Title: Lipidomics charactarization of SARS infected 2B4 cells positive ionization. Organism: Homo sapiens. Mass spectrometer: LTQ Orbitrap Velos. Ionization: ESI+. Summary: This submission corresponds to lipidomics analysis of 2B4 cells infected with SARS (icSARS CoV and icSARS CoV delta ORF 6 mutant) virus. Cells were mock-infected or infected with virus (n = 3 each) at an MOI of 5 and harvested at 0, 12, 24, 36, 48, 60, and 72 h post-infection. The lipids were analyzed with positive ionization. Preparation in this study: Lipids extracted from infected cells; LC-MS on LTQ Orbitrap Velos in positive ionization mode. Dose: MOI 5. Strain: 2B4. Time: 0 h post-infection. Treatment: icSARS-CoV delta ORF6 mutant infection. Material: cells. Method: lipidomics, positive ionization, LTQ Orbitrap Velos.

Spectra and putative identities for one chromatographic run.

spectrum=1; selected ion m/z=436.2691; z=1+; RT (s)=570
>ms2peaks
(107.049, 3%)
(108.044, 20%)
(135.080, 13%) <C9H11O+>
(209.117, 100%) <C12H17O3+>
(251.163, 4%) <C15H23O3+>
(269.127, 9%)
//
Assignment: Ion C24H38NO6+, likely [M+NH4]+ of C24H34O6; structure open. Likely class: Benzene and substituted derivatives.
Possible structures for C24H34O6 [M+NH4]+ (probability): CC(C)OCC(O)COc1ccc(C(C)(C)c2ccc(OCC(O)CO)cc2)cc1 (0.49) | something else (0.51)

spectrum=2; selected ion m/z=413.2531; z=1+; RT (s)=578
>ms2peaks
(101.059, 4%)
(119.085, 5%) <C9H11+>
(133.065, 13%) <C9H9O+>
(134.068, 4%)
(175.111, 6%) <C12H15O+>
(181.085, 5%) <C10H13O3+>
(203.106, 6%) <C13H15O2+>
(219.086, 13%) <C9H15O6+>
(221.117, 100%) <C13H17O3+>
(277.180, 10%) <C17H25O3+>
(339.179, 3%)
(395.168, 5%)
(395.242, 60%) <C22H35O6+ loss of H2O>
//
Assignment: Tentative composition C22H37O7+.

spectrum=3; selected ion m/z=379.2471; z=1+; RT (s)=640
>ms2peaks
(149.060, 3%)
(161.081, 9%) <C7H13O4+>
(163.112, 15%) <C11H15O+>
(219.174, 29%) <C15H23O+>
(267.123, 10%) <C14H19O5+>
(323.185, 100%) <C18H27O5+ loss of C4H8>
(379.248, 24%) <C22H35O5+ (precursor)>
//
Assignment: Tentative composition C22H35O5+.
Possible structures for C22H36O6 [M+H-H2O]+ (probability): CC(C)(C)c1cc(CCC(=O)OCC(CO)(CO)CO)cc(C(C)(C)C)c1O (0.30) | something else (0.70)

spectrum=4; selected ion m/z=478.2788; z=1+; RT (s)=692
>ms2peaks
(103.039, 44%) <C4H7O3+>
(135.080, 69%) <C9H11O+>
(151.072, 14%)
(153.088, 9%)
(173.096, 11%) <C12H13O+>
(209.117, 5%) <C12H17O3+>
(219.101, 5%) <C13H15O3+>
(235.096, 7%) <C13H15O4+>
(236.099, 11%)
(237.112, 100%) <C13H17O4+>
(265.180, 46%) <C16H25O3+>
(394.090, 8%)
(418.994, 8%)
(460.057, 8%)
//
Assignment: Ion C26H40NO7+, likely [M+NH4]+ of C26H36O7; structure open. Likely class: Benzene and substituted derivatives.
Possible structures for C26H36O7 [M+NH4]+ (probability): CCCCOCC(O)COc1ccc(C(C)(C)c2ccc(OCC(O)COC=O)cc2)cc1 (in silico) (0.16) | CC(C)COCC(O)COc1ccc(C(C)(C)c2ccc(OCC(O)COC=O)cc2)cc1 (in silico) (0.05) | something else (0.79)

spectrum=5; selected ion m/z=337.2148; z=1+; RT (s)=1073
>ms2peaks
(107.086, 10%) <C8H11+>
(145.065, 6%) <C10H9O+>
(149.096, 4%) <C10H13O+>
(201.127, 19%) <C14H17O+>
(253.159, 3%)
(281.153, 100%) <C19H21O2+ loss of C4H8>
(309.222, 6%) <C22H29O+ loss of CO>
(320.303, 4%)
(337.215, 84%) <C23H29O2+ (precursor)>
//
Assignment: Formula only (level 4): ion C23H29O2+; adduct uncertain.

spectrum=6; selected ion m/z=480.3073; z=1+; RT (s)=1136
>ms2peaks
(104.107, 17%) <C5H14NO+>
(155.010, 4%)
(181.026, 4%) <C5H10O5P+>
(184.073, 7%) <C5H15NO4P+>
(240.099, 6%) <C8H19NO5P+>
(265.252, 4%)
(308.295, 7%) <C20H38NO+>
(339.289, 100%) <C21H39O3+>
//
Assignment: The ion is C23H47NO7P+. Likely class: Glycerophospholipids.

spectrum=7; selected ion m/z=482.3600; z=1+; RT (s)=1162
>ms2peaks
(104.107, 100%) <C5H14NO+>
(125.000, 4%) <C2H6O4P+>
(184.073, 18%) <C5H15NO4P+>
(482.359, 28%) <C24H53NO6P+ (precursor)>
//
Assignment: C24H52NO6P, seen as [M+H]+: LPC O-16:0. The spectrum does not separate it from PC O-16:0. Class: ether lysophosphatidylcholine.

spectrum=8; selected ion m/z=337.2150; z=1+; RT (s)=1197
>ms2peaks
(281.154, 100%) <C19H21O2+ loss of C4H8>
(337.216, 46%) <C23H29O2+ (precursor)>
//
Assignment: The ion is best explained as C23H29O2+.

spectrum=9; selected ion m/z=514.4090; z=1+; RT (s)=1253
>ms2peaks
(121.065, 100%) <C8H9O+>
(133.086, 73%)
(147.080, 13%) <C10H11O+>
(165.091, 74%) <C10H13O2+>
(177.112, 7%)
(209.117, 21%) <C12H17O3+>
(227.128, 6%) <C12H19O4+>
(247.205, 37%) <C17H27O+>
(291.231, 32%)
(315.180, 22%) <C16H27O6+>
(361.270, 18%)
(399.322, 11%)
(443.349, 36%)
(444.352, 14%)
//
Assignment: Ion C29H56NO6+, likely [M+NH4]+ of C29H52O6; structure open.

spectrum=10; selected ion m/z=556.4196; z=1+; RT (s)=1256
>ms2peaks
(115.075, 10%) <C6H11O2+>
(155.106, 4%) <C9H15O2+>
(181.086, 4%) <C10H13O3+>
(195.138, 19%) <C12H19O2+>
(197.081, 6%) <C10H13O4+>
(241.107, 7%) <C12H17O5+>
(256.263, 8%) <C16H34NO+>
(270.279, 9%) <C17H36NO+>
(297.169, 35%) <C16H25O5+>
(304.284, 14%) <C17H38NO3+>
(360.274, 7%) <C19H38NO5+>
(361.282, 5%)
(374.217, 8%) <C18H32NO7+>
(556.420, 100%) <C31H58NO7+ (precursor)>
//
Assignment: Tentative composition C31H58NO7+.

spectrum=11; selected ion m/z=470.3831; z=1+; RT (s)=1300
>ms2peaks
(121.065, 18%) <C8H9O+>
(133.086, 17%)
(165.091, 32%) <C10H13O2+>
(177.112, 4%)
(183.101, 5%) <C10H15O3+>
(209.117, 11%) <C12H17O3+>
(270.279, 9%) <C17H36NO+>
(271.154, 100%) <C14H23O5+>
(284.294, 6%) <C18H38NO+>
(291.231, 5%)
(397.295, 4%) <C23H41O5+ loss of C4H11N>
(470.384, 50%) <C27H52NO5+ (precursor)>
//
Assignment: Formula only (level 4): ion C27H52NO5+; adduct uncertain.

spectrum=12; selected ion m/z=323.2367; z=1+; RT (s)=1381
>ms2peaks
(133.065, 24%) <C9H9O+>
(161.096, 11%) <C11H13O+>
(163.112, 3%)
(217.159, 8%) <C15H21O+>
(267.139, 8%)
(267.174, 85%) <C19H23O+ loss of C4H8>
(323.237, 100%) <C23H31O+ (precursor)>
//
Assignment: Ion C23H31O+, likely [M+H]+ of C23H30O; structure open. Likely class: Benzene and substituted derivatives.

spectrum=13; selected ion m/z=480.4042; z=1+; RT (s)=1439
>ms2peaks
(109.101, 2%)
(139.075, 3%) <C8H11O2+>
(149.132, 2%)
(151.148, 2%)
(181.086, 2%) <C10H13O3+>
(195.138, 13%) <C12H19O2+>
(225.112, 3%) <C12H17O4+>
(226.253, 45%) <C15H32N+>
(244.263, 53%) <C15H34NO+>
(297.122, 2%)
(298.201, 2%)
(434.399, 5%) <C28H52NO2+ loss of CH2O2>
(462.394, 9%) <C29H52NO3+ loss of H2O>
(480.404, 100%) <C29H54NO4+ (precursor)>
//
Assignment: Tentative composition C29H54NO4+.

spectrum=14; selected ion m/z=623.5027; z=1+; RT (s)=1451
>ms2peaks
(91.054, 55%) <C7H7+>
(93.070, 55%) <C7H9+>
(95.086, 100%) <C7H11+>
(105.070, 53%) <C8H9+>
(107.086, 32%) <C8H11+>
(109.101, 63%) <C8H13+>
(117.070, 45%) <C9H9+>
(119.085, 57%) <C9H11+>
(131.085, 64%) <C10H11+>
(133.101, 34%) <C10H13+>
(145.101, 39%) <C11H13+>
(159.117, 27%) <C12H15+>
(313.274, 29%) <C19H37O3+>
(623.503, 82%) <C41H67O4+ (precursor)>
//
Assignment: The ion is C41H67O4+. Likely class: Glycerolipids.

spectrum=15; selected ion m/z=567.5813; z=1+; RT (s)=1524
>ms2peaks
(109.101, 5%) <C8H13+>
(195.138, 30%) <C12H19O2+>
(231.076, 6%)
(264.262, 4%)
(270.279, 16%) <C17H36NO+>
(271.282, 13%)
(279.158, 14%)
(280.162, 16%)
(281.174, 31%)
(282.160, 4%)
(284.294, 100%) <C18H38NO+>
(296.191, 5%)
(311.292, 5%)
(459.203, 4%)
//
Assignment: The ion is C36H75N2O2+.

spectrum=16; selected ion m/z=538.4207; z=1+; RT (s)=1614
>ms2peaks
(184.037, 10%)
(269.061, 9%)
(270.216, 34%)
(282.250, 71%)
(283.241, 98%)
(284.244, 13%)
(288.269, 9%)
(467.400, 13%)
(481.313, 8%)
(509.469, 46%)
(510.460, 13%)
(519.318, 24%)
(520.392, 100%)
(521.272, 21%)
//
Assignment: No confident match or formula.

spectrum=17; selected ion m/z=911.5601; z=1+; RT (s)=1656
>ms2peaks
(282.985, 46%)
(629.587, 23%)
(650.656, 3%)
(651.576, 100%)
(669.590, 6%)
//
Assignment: No confident match or formula.

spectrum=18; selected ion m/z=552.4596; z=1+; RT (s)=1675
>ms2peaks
(104.107, 1%) <C5H14NO+>
(133.086, 1%)
(184.073, 1%)
(195.138, 4%) <C12H19O2+>
(225.112, 1%) <C12H17O4+>
(270.243, 3%) <C16H32NO2+>
(281.175, 3%) <C16H25O4+>
(298.274, 2%) <C18H36NO2+>
(298.310, 20%) <C19H40NO+>
(316.321, 1%) <C19H42NO2+>
(324.217, 1%) <C18H30NO4+>
(342.227, 6%) <C18H32NO5+>
(534.451, 12%) <C33H60NO4+ loss of H2O>
(552.462, 100%) <C33H62NO5+ (precursor)>
//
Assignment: Best formula C33H61NO5 as [M+H]+; not identified further.

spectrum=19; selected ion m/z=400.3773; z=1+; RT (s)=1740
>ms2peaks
(129.091, 100%) <C7H13O2+>
(157.122, 4%) <C9H17O2+>
(298.310, 95%) <C19H40NO+>
(400.378, 63%) <C24H50NO3+ (precursor)>
//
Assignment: Tentative composition C24H50NO3+.

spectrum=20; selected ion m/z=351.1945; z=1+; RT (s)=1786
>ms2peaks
(121.065, 2%) <C8H9O+>
(195.081, 1%)
(239.070, 14%) <C15H11O3+>
(251.143, 1%)
(277.122, 2%) <C19H17O2+ loss of C4H10O>
(281.154, 2%) <C19H21O2+ loss of C4H6O>
(295.133, 37%) <C19H19O3+ loss of C4H8>
(305.190, 1%)
(307.206, 1%)
(333.185, 3%) <C23H25O2+ loss of H2O>
(351.195, 100%) <C23H27O3+ (precursor)>
//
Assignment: The ion is C23H27O3+.

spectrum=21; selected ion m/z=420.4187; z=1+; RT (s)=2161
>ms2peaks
(95.086, 3%)
(97.101, 4%)
(100.112, 5%) <C6H14N+>
(303.304, 5%) <C22H39+>
(321.315, 30%) <C22H41O+ loss of C6H13N>
(338.341, 4%) <C22H44NO+ loss of C6H10>
(350.341, 100%) <C23H44NO+ loss of C5H10>
(420.419, 45%) <C28H54NO+ (precursor)>
//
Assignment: Ion C28H54NO+, likely [M+H]+ of C28H53NO; structure open.

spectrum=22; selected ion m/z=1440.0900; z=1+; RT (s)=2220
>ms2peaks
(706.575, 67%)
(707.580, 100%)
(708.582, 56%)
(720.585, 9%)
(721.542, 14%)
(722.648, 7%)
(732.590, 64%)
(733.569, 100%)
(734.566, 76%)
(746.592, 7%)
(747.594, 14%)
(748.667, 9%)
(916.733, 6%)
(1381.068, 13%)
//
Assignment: Unknown.

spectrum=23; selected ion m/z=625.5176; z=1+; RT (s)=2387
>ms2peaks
(91.054, 32%) <C7H7+>
(93.070, 28%) <C7H9+>
(95.085, 60%) <C7H11+>
(97.101, 22%) <C7H13+>
(105.070, 27%) <C8H9+>
(107.085, 21%) <C8H11+>
(109.101, 33%) <C8H13+>
(119.085, 39%) <C9H11+>
(121.101, 40%) <C9H13+>
(133.101, 26%) <C10H13+>
(135.117, 29%) <C10H15+>
(203.179, 19%) <C15H23+>
(339.289, 100%) <C21H39O3+>
(625.518, 31%) <C41H69O4+ (precursor)>
//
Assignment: The ion is C41H69O4+. Likely class: Glycerolipids.

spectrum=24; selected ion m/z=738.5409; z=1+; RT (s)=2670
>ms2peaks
(91.054, 32%) <C7H7+>
(93.070, 30%) <C7H9+>
(95.085, 34%) <C7H11+>
(105.070, 32%) <C8H9+>
(119.085, 42%) <C9H11+>
(129.055, 27%) <C6H9O3+>
(133.101, 30%) <C10H13+>
(184.073, 69%) <C5H15NO4P+>
(185.077, 26%)
(186.077, 25%)
(203.179, 27%) <C15H23+>
(280.300, 100%) <C19H38N+>
(361.273, 42%) <C23H37O3+>
(378.276, 42%) <C19H41NO4P+>
//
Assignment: ether phosphatidylcholine; PC O-34:5; C42H76NO7P; [M+H]+.

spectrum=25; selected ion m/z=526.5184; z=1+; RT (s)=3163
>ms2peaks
(255.231, 8%) <C16H31O2+>
(270.279, 65%) <C17H36NO+>
(283.263, 54%) <C18H35O2+>
(288.289, 3%) <C17H38NO2+>
(298.310, 10%) <C19H40NO+>
(526.518, 100%) <C33H68NO3+ (precursor)>
//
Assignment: The ion is C33H68NO3+.

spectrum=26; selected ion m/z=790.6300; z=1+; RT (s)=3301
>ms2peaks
(184.039, 100%) <C11H6NO2+>
(185.013, 10%)
(605.591, 99%) <C43H75N+•>
(606.259, 4%)
(649.562, 9%)
//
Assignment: The ion is C44H89NO8P+. Likely class: Glycerophospholipids.

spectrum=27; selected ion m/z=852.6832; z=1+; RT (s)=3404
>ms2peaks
(184.073, 100%) <C5H15NO4P+>
(852.686, 11%) <C50H95NO7P+ (precursor)>
//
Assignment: Ion C50H95NO7P+, likely [M+H]+ of C50H94NO7P; structure open. Likely class: Glycerophospholipids.

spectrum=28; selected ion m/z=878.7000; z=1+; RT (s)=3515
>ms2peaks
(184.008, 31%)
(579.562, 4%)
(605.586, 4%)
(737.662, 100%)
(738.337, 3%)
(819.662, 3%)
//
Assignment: No confident match or formula.

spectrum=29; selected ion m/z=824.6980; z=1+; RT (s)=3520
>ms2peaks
(146.981, 5%)
(164.008, 5%)
(184.073, 100%)
(185.077, 7%)
(252.268, 13%) <C17H34N+>
(264.268, 75%) <C18H34N+>
(266.284, 14%) <C18H36N+>
(278.284, 73%) <C19H36N+>
(280.299, 11%) <C19H38N+>
(282.279, 5%) <C18H36NO+>
(292.299, 52%) <C20H38N+>
(296.295, 5%) <C19H38NO+>
(644.633, 15%) <C43H82NO2+>
(646.649, 8%) <C43H84NO2+>
//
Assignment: Level 3: HexCer 43:2;O2 | C49H93NO8 | [M+H]+.

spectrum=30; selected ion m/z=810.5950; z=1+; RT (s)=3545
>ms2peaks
(146.982, 4%)
(184.073, 100%) <C5H15NO4P+>
(252.268, 6%) <C17H34N+>
(264.268, 32%) <C18H34N+>
//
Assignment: [M+H]+ of PC 38:4, C46H84NO8P.
